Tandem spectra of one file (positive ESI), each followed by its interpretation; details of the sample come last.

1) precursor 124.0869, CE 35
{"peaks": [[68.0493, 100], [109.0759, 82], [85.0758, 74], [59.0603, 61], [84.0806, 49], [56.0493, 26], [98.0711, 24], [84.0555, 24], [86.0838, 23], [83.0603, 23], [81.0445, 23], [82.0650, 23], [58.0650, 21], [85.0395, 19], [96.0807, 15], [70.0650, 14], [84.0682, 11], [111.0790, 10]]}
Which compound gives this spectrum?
Composition C6H10N3+; not identified further. Confidence 0.92. RT = 11.0 min.
Peaks:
m/z 56.0493 C3H6N+ (loss of C3H4N2)
m/z 58.0650 C3H8N+ (loss of C3H2N2)
m/z 59.0603 C2H7N2+ (loss of C4H3N)
m/z 68.0493 C4H6N+ (loss of C2H4N2)
m/z 70.0650 C4H8N+ (loss of C2H2N2)
m/z 81.0445 C4H5N2+ (loss of C2H5N)
m/z 82.0650 C5H8N+ (loss of CH2N2)
m/z 83.0603 C4H7N2+ (loss of C2H3N)
m/z 84.0555 C3H6N3+ (loss of C3H4)
m/z 84.0806 C5H10N+ (loss of CN2)
m/z 85.0758 C4H9N2+ (loss of C2HN)
m/z 98.0711 C4H8N3+ (loss of C2H2)

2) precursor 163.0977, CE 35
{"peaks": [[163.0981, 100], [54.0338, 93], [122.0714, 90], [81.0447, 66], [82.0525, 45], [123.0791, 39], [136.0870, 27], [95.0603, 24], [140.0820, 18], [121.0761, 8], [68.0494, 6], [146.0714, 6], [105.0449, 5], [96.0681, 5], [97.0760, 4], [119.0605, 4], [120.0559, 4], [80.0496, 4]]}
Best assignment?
Composition C8H11N4+; not identified further. Confidence 1.00. RT = 11.0 min.
Peaks:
m/z 54.0338 C3H4N+
m/z 68.0494 C4H6N+ (loss of C4H5N3)
m/z 81.0447 C4H5N2+ (loss of C4H6N2)
m/z 95.0603 C5H7N2+ (loss of C3H4N2)
m/z 97.0760 C5H9N2+ (loss of C3H2N2)
m/z 105.0449 C6H5N2+ (loss of C2H6N2)
m/z 119.0605 C7H7N2+ (loss of CH4N2)
m/z 120.0559 C6H6N3+ (loss of C2H5N)
m/z 121.0761 C7H9N2+ (loss of CH2N2)
m/z 122.0714 C6H8N3+ (loss of C2H3N)
m/z 123.0791 C6H9N3+•
m/z 136.0870 C7H10N3+ (loss of HCN)
m/z 146.0714 C8H8N3+ (loss of NH3)
m/z 163.0981 precursor

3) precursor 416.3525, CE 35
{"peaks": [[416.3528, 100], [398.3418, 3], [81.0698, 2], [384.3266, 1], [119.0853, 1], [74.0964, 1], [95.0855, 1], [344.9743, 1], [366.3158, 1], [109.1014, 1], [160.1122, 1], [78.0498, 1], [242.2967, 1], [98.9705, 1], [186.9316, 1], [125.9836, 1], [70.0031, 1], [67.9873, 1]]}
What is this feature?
Composition C27H46NO2+; not identified further. Confidence 0.98. RT = 11.0 min.
Peaks:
m/z 74.0964 C4H12N+
m/z 81.0698 C6H9+
m/z 95.0855 C7H11+
m/z 109.1014 C8H13+
m/z 119.0853 C9H11+
m/z 160.1122 C11H14N+
m/z 366.3158 C26H40N+ (loss of CH6O2)
m/z 384.3266 C26H42NO+ (loss of CH4O)
m/z 398.3418 C27H44NO+ (loss of H2O)
m/z 416.3528 precursor
Possible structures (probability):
CC(C)CCCC(C)C1CCC2C3CC(=O)OC(C)(CCCCC#N)C3CCC12C as [M+H]+, p=0.09
CC(C)CCCC(C)C1CCC2C3CC(=NO)C4(O)CC(O)CCC4(C)C3CCC12C as [M+H-H2O]+, p=0.08
CC(C)CCCC(C)C1CCC2C3CC(=NO)C4=CC(O)CCC4(C)C3CCC12C as [M+H]+, p=0.07
Hupehenine, CC1CCC2C(C)C3CCC4C(CC5C4CC(O)C4CC(O)CCC45C)C3CN2C1 as [M+H]+, p=0.07
not listed, p=0.69

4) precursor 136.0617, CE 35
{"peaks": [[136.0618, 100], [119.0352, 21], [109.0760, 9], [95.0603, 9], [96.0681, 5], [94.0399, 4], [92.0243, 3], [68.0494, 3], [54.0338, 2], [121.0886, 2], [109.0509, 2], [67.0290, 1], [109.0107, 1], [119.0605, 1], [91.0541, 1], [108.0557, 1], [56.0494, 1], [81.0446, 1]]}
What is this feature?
Composition C5H6N5+; not identified further. Likely class: Imidazopyrimidines. Confidence 1.00. RT = 11.0 min.
Peaks:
m/z 54.0338 C3H4N+ (loss of C2H2N4)
m/z 67.0290 C3H3N2+ (loss of C2H3N3)
m/z 92.0243 C4H2N3+ (loss of CH4N2)
m/z 94.0399 C4H4N3+ (loss of CH2N2)
m/z 109.0509 C4H5N4+ (loss of HCN)
m/z 119.0352 C5H3N4+ (loss of NH3)
m/z 136.0618 precursor

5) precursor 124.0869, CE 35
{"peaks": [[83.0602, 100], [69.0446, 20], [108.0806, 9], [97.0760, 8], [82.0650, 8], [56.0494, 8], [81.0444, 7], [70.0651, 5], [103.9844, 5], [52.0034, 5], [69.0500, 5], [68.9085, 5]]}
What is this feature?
Composition C6H10N3+; not identified further. Confidence 0.99. RT = 11.0 min.
Peaks:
m/z 56.0494 C3H6N+ (loss of C3H4N2)
m/z 69.0446 C3H5N2+ (loss of C3H5N)
m/z 70.0651 C4H8N+ (loss of C2H2N2)
m/z 81.0444 C4H5N2+ (loss of C2H5N)
m/z 82.0650 C5H8N+ (loss of CH2N2)
m/z 83.0602 C4H7N2+ (loss of C2H3N)
m/z 97.0760 C5H9N2+ (loss of HCN)

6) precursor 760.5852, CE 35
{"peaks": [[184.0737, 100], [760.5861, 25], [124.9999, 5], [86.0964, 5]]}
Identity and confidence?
C42H83NO8P+; most likely C42H82NO8P as [M+H]+. No structure assigned. Likely class: Glycerophospholipids. Confidence 0.94. RT = 11.0 min.
Peaks:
m/z 86.0964 C5H12N+
m/z 124.9999 C2H6O4P+
m/z 184.0737 C5H15NO4P+
m/z 760.5861 precursor

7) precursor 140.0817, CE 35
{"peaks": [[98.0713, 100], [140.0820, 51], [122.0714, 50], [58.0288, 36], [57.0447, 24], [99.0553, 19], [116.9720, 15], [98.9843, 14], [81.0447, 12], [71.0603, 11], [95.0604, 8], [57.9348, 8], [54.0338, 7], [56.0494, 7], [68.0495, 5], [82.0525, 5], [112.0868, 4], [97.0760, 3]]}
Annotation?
Composition C6H10N3O+; not identified further. Confidence 0.99. RT = 11.0 min.
Peaks:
m/z 54.0338 C3H4N+ (loss of C3H6N2O)
m/z 56.0494 C3H6N+ (loss of C3H4N2O)
m/z 57.0447 C2H5N2+ (loss of C4H5NO)
m/z 58.0288 C2H4NO+ (loss of C4H6N2)
m/z 68.0495 C4H6N+ (loss of C2H4N2O)
m/z 71.0603 C3H7N2+ (loss of C3H3NO)
m/z 81.0447 C4H5N2+ (loss of C2H5NO)
m/z 95.0604 C5H7N2+ (loss of CH3NO)
m/z 98.0713 C4H8N3+ (loss of C2H2O)
m/z 99.0553 C4H7N2O+ (loss of C2H3N)
m/z 112.0868 C5H10N3+ (loss of CO)
m/z 122.0714 C6H8N3+ (loss of H2O)
m/z 140.0820 precursor

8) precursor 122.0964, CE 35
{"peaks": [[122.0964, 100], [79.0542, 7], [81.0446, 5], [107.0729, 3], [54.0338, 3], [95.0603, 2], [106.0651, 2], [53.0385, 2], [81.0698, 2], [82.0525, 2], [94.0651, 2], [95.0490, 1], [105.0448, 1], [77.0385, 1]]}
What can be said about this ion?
C8H12N+; most likely C8H11N as [M+H]+. No structure assigned. Likely class: Pyridines and derivatives. Confidence 1.00. RT = 11.0 min.
Peaks:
m/z 53.0385 C4H5+ (loss of C4H7N)
m/z 54.0338 C3H4N+ (loss of C5H8)
m/z 77.0385 C6H5+ (loss of C2H7N)
m/z 79.0542 C6H7+ (loss of C2H5N)
m/z 81.0698 C6H9+ (loss of C2H3N)
m/z 94.0651 C6H8N+ (loss of C2H4)
m/z 106.0651 C7H8N+ (loss of CH4)
m/z 107.0729 C7H9N+•
m/z 122.0964 precursor
Possible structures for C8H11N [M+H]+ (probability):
2,4,6-Trimethylpyridine, Cc1cc(C)nc(C)c1, p=0.46
2,3,6-trimethylpyridine, Cc1ccc(C)c(C)n1, p=0.06
not listed, p=0.48

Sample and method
Species: Homo sapiens
Instrument: Thermo Orbitrap Fusion Lumos Tribrid
Material: pre-infusion CD19 CAR-T cells
Clinical group: leukemia
Method: reversed-phase positive mode
Sample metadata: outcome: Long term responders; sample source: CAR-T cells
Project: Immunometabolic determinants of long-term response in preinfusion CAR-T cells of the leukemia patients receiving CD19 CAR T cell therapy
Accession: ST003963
